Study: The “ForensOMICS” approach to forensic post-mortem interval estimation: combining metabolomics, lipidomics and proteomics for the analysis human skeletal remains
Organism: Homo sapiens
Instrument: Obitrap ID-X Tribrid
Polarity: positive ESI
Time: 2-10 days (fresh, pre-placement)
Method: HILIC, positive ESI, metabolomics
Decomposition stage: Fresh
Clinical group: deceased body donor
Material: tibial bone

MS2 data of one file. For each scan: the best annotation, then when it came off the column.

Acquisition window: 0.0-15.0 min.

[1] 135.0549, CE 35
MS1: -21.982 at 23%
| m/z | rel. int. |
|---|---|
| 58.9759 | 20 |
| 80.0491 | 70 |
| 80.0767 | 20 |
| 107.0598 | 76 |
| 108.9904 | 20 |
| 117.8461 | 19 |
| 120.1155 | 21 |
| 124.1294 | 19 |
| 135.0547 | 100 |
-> The ion is C7H7N2O+. (p = 0.97). It comes off at 11.0 min.
Assigned peaks: m/z 80.0491 C5H6N+ (loss of C2HNO); m/z 107.0598 C6H7N2+ (loss of CO); m/z 135.0547 precursor
Structure candidates for C7H6N2O [M+H]+, most likely first: 0.20 3-(5-methyl-1H-imidazol-4-yl)prop-2-ynal, Cc1[nH]cnc1C#CC=O; 0.05 3-(1-methylimidazol-4-yl)prop-2-ynal, Cn1cnc(C#CC=O)c1; 0.04 1H-pyrrolo[3,2-c]pyridin-2-ol, Oc1cc2cnccc2[nH]1; 0.71 not listed

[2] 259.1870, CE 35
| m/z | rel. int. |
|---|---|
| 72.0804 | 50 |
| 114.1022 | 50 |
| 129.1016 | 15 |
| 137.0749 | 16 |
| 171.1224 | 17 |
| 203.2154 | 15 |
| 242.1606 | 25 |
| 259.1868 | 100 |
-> C10H23N6O2+; most likely C10H22N6O2 as [M+H]+. No structure assigned. (p = 0.95). It comes off at 11.2 min.
Assigned peaks: m/z 72.0804 C4H10N+; m/z 114.1022 C5H12N3+; m/z 129.1016 C6H13N2O+; m/z 171.1224 C7H15N4O+ (loss of C3H8N2O); m/z 242.1606 C10H20N5O2+ (loss of NH3); m/z 259.1868 precursor
Structure candidates for C10H22N6O2 [M+H]+, most likely first: 0.19 CC(N)C(=O)NCC(=O)NCCCCN=C(N)N (in silico); 0.81 not listed

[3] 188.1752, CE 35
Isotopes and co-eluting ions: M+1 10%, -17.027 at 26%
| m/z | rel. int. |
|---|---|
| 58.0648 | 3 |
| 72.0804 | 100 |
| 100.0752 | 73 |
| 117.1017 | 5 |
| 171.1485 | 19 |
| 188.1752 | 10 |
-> C9H21N3O, seen as [M+H]+. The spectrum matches N1-Acetylspermidine, CC(=O)NCCCNCCCCN (MSI level 2). It comes off at 10.8 min.
Assigned peaks: m/z 58.0648 C3H8N+; m/z 72.0804 C4H10N+ from *CCCCN; m/z 100.0752 C5H10NO+ from *CCCNC(C)=O; m/z 117.1017 C5H13N2O+ from *NCCCNC(C)=O; m/z 171.1485 C9H19N2O+ (loss of NH3); m/z 188.1752 precursor

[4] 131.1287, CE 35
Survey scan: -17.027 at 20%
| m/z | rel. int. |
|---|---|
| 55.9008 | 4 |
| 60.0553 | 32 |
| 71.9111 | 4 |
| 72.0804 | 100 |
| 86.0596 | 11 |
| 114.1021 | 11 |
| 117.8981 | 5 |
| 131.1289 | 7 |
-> Agmatine, N=C(N)NCCCCN; C5H14N4, [M+H]+. No standard was run. (p = 0.93). It comes off at 11.0 min.
Assigned peaks: m/z 72.0804 C4H10N+ from *CCCCN; m/z 114.1021 C5H12N3+ (loss of NH3); m/z 131.1289 precursor
Structure candidates for C5H14N4 [M+H]+, most likely first: 0.93 Agmatine, N=C(N)NCCCCN; 0.07 not listed

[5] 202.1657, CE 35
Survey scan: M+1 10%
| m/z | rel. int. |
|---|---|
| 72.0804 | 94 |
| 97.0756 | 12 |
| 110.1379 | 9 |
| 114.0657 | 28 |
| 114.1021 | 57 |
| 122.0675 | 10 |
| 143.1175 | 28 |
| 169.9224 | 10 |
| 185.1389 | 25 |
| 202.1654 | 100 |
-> C8H20N5O+; most likely C8H19N5O as [M+H]+. No structure assigned. Likely class: Carboxylic acids and derivatives. (p = 0.96). It comes off at 10.9 min.
Assigned peaks: m/z 72.0804 C4H10N+; m/z 97.0756 C5H9N2+; m/z 114.0657 C4H8N3O+ (loss of C4H12N2); m/z 114.1021 C5H12N3+ (loss of C3H8N2O); m/z 143.1175 C7H15N2O+ (loss of CH5N3); m/z 185.1389 C8H17N4O+ (loss of NH3); m/z 202.1654 precursor
Structure candidates for C8H19N5O [M+H]+, most likely first: 0.06 N=C(N)NCCCCNC(=O)CCN (in silico); 0.04 2-amino-N-[4-(diaminomethylideneamino)butyl]propanamide, CC(N)C(=O)NCCCCN=C(N)N (in silico); 0.04 CNCC(=O)NCCCCNC(=N)N (in silico); 0.86 not listed

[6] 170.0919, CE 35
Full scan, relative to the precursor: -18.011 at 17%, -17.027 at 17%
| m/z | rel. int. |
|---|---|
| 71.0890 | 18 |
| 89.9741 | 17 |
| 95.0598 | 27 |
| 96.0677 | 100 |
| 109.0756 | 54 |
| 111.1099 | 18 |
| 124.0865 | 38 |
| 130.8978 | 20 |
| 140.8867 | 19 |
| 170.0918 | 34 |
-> C7H12N3O2+; most likely C7H11N3O2 as [M+H]+. No structure assigned. (p = 0.90). It comes off at 11.9 min.
Assigned peaks: m/z 95.0598 C5H7N2+ (loss of C2H5NO2); m/z 109.0756 C6H9N2+ (loss of CH3NO2); m/z 124.0865 C6H10N3+ (loss of CH2O2); m/z 170.0918 precursor
Structure candidates for C7H11N3O2 [M+H]+, most likely first: 0.13 1-Methyl-L-histidine, Cn1cnc(CC(N)C(=O)O)c1; 0.05 3-methylhistidine, Cn1cncc1CC(N)C(=O)O; 0.82 not listed

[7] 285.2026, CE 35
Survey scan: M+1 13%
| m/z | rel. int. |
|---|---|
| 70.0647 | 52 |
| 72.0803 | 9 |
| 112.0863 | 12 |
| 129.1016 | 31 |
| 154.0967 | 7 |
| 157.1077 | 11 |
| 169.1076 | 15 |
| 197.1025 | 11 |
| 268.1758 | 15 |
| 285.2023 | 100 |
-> C12H25N6O2+; most likely C12H24N6O2 as [M+H]+. No structure assigned. Likely class: Carboxylic acids and derivatives. (p = 0.98). It comes off at 10.7 min.
Assigned peaks: m/z 70.0647 C4H8N+; m/z 72.0803 C4H10N+; m/z 112.0863 C5H10N3+; m/z 129.1016 C6H13N2O+; m/z 154.0967 C7H12N3O+; m/z 157.1077 C6H13N4O+; m/z 169.1076 C7H13N4O+; m/z 197.1025 C8H13N4O2+ (loss of C4H12N2); m/z 268.1758 C12H22N5O2+ (loss of NH3); m/z 285.2023 precursor
Structure candidates for C12H24N6O2 [M+H]+, most likely first: 0.22 NC(N)=NCCCC(N)C(=O)NCC(=O)N1CCCC1 (in silico); 0.78 not listed
